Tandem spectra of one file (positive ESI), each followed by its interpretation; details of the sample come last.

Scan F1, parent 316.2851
57.0704:21 70.0651:41[C4H8N+] 87.0441:875[C4H7O2+] 88.0756:75[C4H10NO+] 102.0912:79[C5H12NO+] 122.8960:22 127.9661:22 158.0121:22 230.2472:44[C14H32NO+] 256.2633:631[C16H34NO+] 261.3144:25 316.2844:999[C18H38NO3+ (precursor)]
Best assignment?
Ion C18H38NO3+, likely [M+H]+ of C18H37NO3; structure open. (p = 0.81). Retention time: 4.7 min.
Ranked candidates for C18H37NO3 [M+H]+: 2-[dodecyl(2-hydroxyethyl)amino]ethyl acetate, CCCCCCCCCCCCN(CCO)CCOC(C)=O: 52%; something else: 48%

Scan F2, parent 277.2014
57.0704:112[C4H9+] 59.0496:999[C3H7O+] 87.0442:88[C4H7O2+]
Best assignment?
Ion C14H29O5+, likely [M+H]+ of C14H28O5; structure open. (p = 0.98). Retention time: 4.8 min.

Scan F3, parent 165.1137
59.0608:52[C2H7N2+] 66.0343:25 83.0604:158[C4H7N2+] 107.0604:297[C6H7N2+] 124.0869:999[C6H10N3+] 148.0868:353[C8H10N3+] 165.1134:243[C8H13N4+ (precursor)]
What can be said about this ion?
Composition C8H13N4+; not identified further. (p = 1.00). Retention time: 7.1 min.

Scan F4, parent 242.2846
57.0703:161[C4H9+] 71.0857:132[C5H11+] 83.8833:76 130.1584:75[C8H20N+] 150.1071:50 242.2841:999[C16H36N+ (precursor)]
Identity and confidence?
Composition C16H36N+; not identified further. Likely class: Organonitrogen compounds. (p = 1.00). Retention time: 4.6 min.

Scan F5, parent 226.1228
84.9597:55 91.0542:999[C7H7+] 143.9965:44 148.0755:51[C9H10NO+] 162.0074:110 181.1013:90[C14H13+] 226.1221:147[C15H16NO+ (precursor)]
Best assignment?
Composition C15H16NO+; not identified further. (p = 1.00). Retention time: 4.3 min.

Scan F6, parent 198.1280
74.9378:49 91.0542:999[C7H7+] 106.0651:31 115.9642:360 133.9753:128 140.9335:25 181.1003:54[C14H13+] 198.1277:104[C14H16N+ (precursor)]
Best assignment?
Composition C14H16N+; not identified further. (p = 0.97). Retention time: 6.6 min.

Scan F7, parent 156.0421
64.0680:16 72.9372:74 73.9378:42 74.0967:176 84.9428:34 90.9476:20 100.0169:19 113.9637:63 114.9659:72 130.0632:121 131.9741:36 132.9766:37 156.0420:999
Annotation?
No annotation. Retention time: 1.1 min.

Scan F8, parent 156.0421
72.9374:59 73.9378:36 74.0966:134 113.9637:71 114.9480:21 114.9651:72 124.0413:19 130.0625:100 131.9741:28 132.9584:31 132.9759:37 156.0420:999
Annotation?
No annotation. Retention time: 1.7 min.

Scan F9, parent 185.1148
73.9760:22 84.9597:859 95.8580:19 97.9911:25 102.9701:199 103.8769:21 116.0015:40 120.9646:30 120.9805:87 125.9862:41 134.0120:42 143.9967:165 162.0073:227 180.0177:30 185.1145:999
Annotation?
Unknown. Retention time: 2.7 min.

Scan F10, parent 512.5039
57.0704:45[C4H9+] 58.0397:31 70.0655:53[C4H8N+] 88.0756:132[C4H10NO+] 102.0911:104[C5H12NO+] 228.2314:52[C14H30NO+] 256.2634:999[C16H34NO+] 274.2715:57 283.2628:903[C18H35O2+] 311.2933:71[C20H39O2+] 344.4210:41 512.5029:903[C32H66NO3+ (precursor)]
Best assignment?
Composition C32H66NO3+; not identified further. (p = 0.99). Retention time: 6.5 min.

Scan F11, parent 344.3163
70.0652:37[C4H8N+] 75.0630:24 87.0441:729[C4H7O2+] 88.0757:97[C4H10NO+] 102.0915:65[C5H12NO+] 258.2784:52[C16H36NO+] 265.8153:28 284.2944:465[C18H38NO+] 344.3160:999[C20H42NO3+ (precursor)]
Annotation?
Ion C20H42NO3+, likely [M+H]+ of C20H41NO3; structure open. (p = 0.90). Retention time: 5.1 min.
Ranked candidates for C20H41NO3 [M+H]+: CCCCCCCCCCCCCCN(CCO)CCOC(C)=O (in silico): 19%; something else: 81%

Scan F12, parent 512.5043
70.0654:69[C4H8N+] 88.0756:155[C4H10NO+] 102.0915:139[C5H12NO+] 168.1383:53[C10H18NO+] 228.2324:152[C14H30NO+] 256.2638:820[C16H34NO+] 262.0190:53 274.2748:70[C16H36NO2+] 283.2632:857[C18H35O2+] 311.2932:79[C20H39O2+] 358.9262:57 405.2882:56 425.3424:58 433.4537:56 512.5035:999[C32H66NO3+ (precursor)]
Annotation?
Composition C32H66NO3+; not identified further. (p = 0.99). Retention time: 7.0 min.

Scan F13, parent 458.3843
52.9902:47 69.0302:55 83.0854:381[C6H11+] 100.1119:158[C6H14N+] 118.1225:999[C6H16NO+] 131.0965:61 144.1014:133[C7H14NO2+] 252.2317:81[C16H30NO+] 270.2428:947[C16H32NO2+] 288.2536:93[C16H34NO3+] 346.2131:63
Annotation?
Composition C26H52NO5+; not identified further. (p = 1.00). Retention time: 6.1 min.

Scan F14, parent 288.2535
87.0440:731[C4H7O2+] 88.0757:70[C4H10NO+] 90.9765:158 102.0917:43[C5H12NO+] 202.2171:47[C12H28NO+] 220.9351:48 228.2319:611[C14H30NO+] 229.7387:39 248.8512:37 288.2527:999[C16H34NO3+ (precursor)]
Best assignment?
Ion C16H34NO3+, likely [M+H]+ of C16H33NO3; structure open. (p = 0.94). Retention time: 4.0 min.
Ranked candidates for C16H33NO3 [M+H]+: CCCCCCCCCCN(CCO)CCOC(C)=O (in silico): 20%; something else: 80%

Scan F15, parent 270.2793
57.0704:222[C4H9+] 65.0689:20 71.0857:236[C5H11+] 158.1538:382[C9H20NO+] 243.9308:23 270.2791:999[C17H36NO+ (precursor)]
Which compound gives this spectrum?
Ion C17H36NO+, likely [M+H]+ of C17H35NO; structure open. (p = 0.97). Retention time: 6.4 min.
Ranked candidates for C17H35NO [M+H]+: N,N-bis(2-ethylhexyl)formamide, CCCCC(CC)CN(C=O)CC(CC)CCCC: 28%; N,N-dioctylformamide, CCCCCCCCN(C=O)CCCCCCCC: 6%; N-octylnonanamide, CCCCCCCCNC(=O)CCCCCCCC: 4%; something else: 62%

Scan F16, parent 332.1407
186.9888:47 245.1087:164[C14H14FN2O+] 288.1509:300[C16H19FN3O+] 332.1408:999[C17H19FN3O3+ (precursor)]
Which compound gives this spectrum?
Ion C17H19FN3O3+, likely [M+H]+ of C17H18FN3O3; structure open. Likely class: Quinolines and derivatives. (p = 1.00). Retention time: 2.4 min.

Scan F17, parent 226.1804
55.0547:109[C4H7+] 55.9553:56 57.0703:74[C4H9+] 67.0546:92[C5H7+] 69.0701:67[C5H9+] 81.0701:217[C6H9+] 83.0856:131[C6H11+] 84.9597:219 93.0695:74[C7H9+] 95.0854:227[C7H11+] 97.1011:145[C7H13+] 107.0852:161[C8H11+] 110.0964:72[C7H12N+] 111.0799:95[C7H11O+] 121.1017:141[C9H13+] 124.1122:82[C8H14N+] 143.9969:211 162.0074:498 163.1481:324[C12H19+] 173.1325:102[C13H17+] 180.1748:565[C12H22N+] 181.1589:103[C12H21O+] 198.1847:100[C12H24NO+] 226.1802:999[C13H24NO2+ (precursor)]
Identity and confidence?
Composition C13H24NO2+; not identified further. (p = 1.00). Retention time: 3.8 min.

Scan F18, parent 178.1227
58.0656:200[C3H8N+] 67.0770:24 91.0542:115[C7H7+] 113.9637:32 119.0491:477[C8H7O+] 126.1119:23 155.0290:24 178.1225:999[C11H16NO+ (precursor)]
What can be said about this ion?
Composition C11H16NO+; not identified further. (p = 1.00). Retention time: 0.3 min.
Ranked candidates for C11H16NO [M]+: (3-formylphenyl)methyl-trimethylazanium, C[N+](C)(C)Cc1cccc(C=O)c1: 34%; (2-formylphenyl)methyl-trimethylazanium, C[N+](C)(C)Cc1ccccc1C=O: 27%; trimethyl(phenacyl)azanium, C[N+](C)(C)CC(=O)c1ccccc1: 16%; (4-formylphenyl)methyl-trimethylazanium, C[N+](C)(C)Cc1ccc(C=O)cc1: 4%; something else: 19%

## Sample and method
MS platform: Q Exactive
Material: drug tablet or capsule
Treatment: Ciprofloxacin
Method: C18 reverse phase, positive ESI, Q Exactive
Drug class: quinolone
Extract: methanol-water (1:1)
Data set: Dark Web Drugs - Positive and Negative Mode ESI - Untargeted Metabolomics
Tags: drugs, dark web, untargeted metabolomics
Repository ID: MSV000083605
